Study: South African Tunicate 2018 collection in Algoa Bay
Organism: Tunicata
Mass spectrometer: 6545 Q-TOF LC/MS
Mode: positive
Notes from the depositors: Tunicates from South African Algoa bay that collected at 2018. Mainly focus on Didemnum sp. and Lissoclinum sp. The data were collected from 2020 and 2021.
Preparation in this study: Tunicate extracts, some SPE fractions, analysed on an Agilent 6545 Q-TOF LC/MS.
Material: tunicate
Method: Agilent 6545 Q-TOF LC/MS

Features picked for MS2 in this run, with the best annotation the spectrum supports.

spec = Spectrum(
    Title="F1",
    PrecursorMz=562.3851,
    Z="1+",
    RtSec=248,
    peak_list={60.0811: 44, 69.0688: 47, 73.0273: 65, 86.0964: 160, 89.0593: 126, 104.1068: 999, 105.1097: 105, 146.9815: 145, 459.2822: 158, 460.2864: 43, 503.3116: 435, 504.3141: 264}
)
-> Likely formula C27H58NO7P ([M+Na]+, ion C27H58NNaO7P+). (p = 0.95).
Peaks: 503.3116 = C24H49NaO7P+ | 459.2822 = C22H45NaO6P+ | 146.9815 = C2H5NaO4P+ | 104.1068 = C5H14NO+ | 86.0964 = C5H12N+ | 60.0811 = C3H10N+

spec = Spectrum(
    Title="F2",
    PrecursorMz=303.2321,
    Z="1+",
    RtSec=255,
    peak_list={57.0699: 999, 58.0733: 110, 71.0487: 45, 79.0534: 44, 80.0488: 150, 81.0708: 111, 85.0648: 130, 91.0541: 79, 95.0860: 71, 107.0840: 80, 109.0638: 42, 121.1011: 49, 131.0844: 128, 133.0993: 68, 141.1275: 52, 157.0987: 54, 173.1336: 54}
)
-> Ion formula C20H31O2+; adduct and structure open. (p = 0.99).
Peaks: 141.1275 = C9H17O+ | 121.1011 = C9H13+ | 109.0638 = C7H9O+ | 95.0860 = C7H11+ | 91.0541 = C7H7+ | 85.0648 = C5H9O+ | 81.0708 = C6H9+ | 79.0534 = C6H7+ | 71.0487 = C4H7O+ | 57.0699 = C4H9+

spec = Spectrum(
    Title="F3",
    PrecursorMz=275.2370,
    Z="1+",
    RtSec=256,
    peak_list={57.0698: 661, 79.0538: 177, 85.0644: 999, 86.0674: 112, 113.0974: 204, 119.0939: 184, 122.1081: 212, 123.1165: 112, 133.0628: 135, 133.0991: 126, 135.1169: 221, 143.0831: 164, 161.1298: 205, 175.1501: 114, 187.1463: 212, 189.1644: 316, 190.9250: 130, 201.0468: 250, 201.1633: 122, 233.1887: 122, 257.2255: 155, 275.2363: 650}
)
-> Ion formula C19H31O+; adduct and structure open. (p = 0.98).
Peaks: 275.2363 = precursor | 257.2255 = C19H29+ | 233.1887 = C16H25O+ | 201.1633 = C15H21+ | 189.1644 = C14H21+ | 135.1169 = C10H15+ | 123.1165 = C9H15+ | 85.0644 = C5H9O+ | 79.0538 = C6H7+ | 57.0698 = C4H9+

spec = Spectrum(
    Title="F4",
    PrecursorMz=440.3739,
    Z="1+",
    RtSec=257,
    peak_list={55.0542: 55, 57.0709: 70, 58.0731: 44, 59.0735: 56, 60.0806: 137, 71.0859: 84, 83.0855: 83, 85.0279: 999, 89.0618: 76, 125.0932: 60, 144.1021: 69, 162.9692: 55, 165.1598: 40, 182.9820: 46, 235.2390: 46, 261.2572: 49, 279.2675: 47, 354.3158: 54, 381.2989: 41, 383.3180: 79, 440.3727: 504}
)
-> Fragments are those of a acylcarnitine. Mass fits CAR 19:1, C26H49NO4, as [M+H]+.
Peaks: 440.3727 = precursor | 381.2989 = C23H41O4+ | 354.3158 = C25H40N+ | 279.2675 = C19H35O+ | 261.2572 = C19H33+ | 144.1021 = C7H14NO2+ | 85.0279 = C4H5O2+ | 83.0855 = C6H11+ | 71.0859 = C5H11+ | 60.0806 = C3H10N+ | 55.0542 = C4H7+

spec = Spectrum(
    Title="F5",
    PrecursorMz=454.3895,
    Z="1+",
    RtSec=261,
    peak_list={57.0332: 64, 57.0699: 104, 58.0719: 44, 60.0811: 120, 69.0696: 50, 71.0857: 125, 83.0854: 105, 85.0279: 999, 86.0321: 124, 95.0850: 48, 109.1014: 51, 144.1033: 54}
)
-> Ion formula C27H52NO4+; adduct and structure open. (p = 1.00).
Peaks: 109.1014 = C8H13+ | 95.0850 = C7H11+ | 85.0279 = C4H5O2+ | 83.0854 = C6H11+ | 71.0857 = C5H11+ | 69.0696 = C5H9+ | 60.0811 = C3H10N+ | 57.0699 = C4H9+ | 57.0332 = C3H5O+
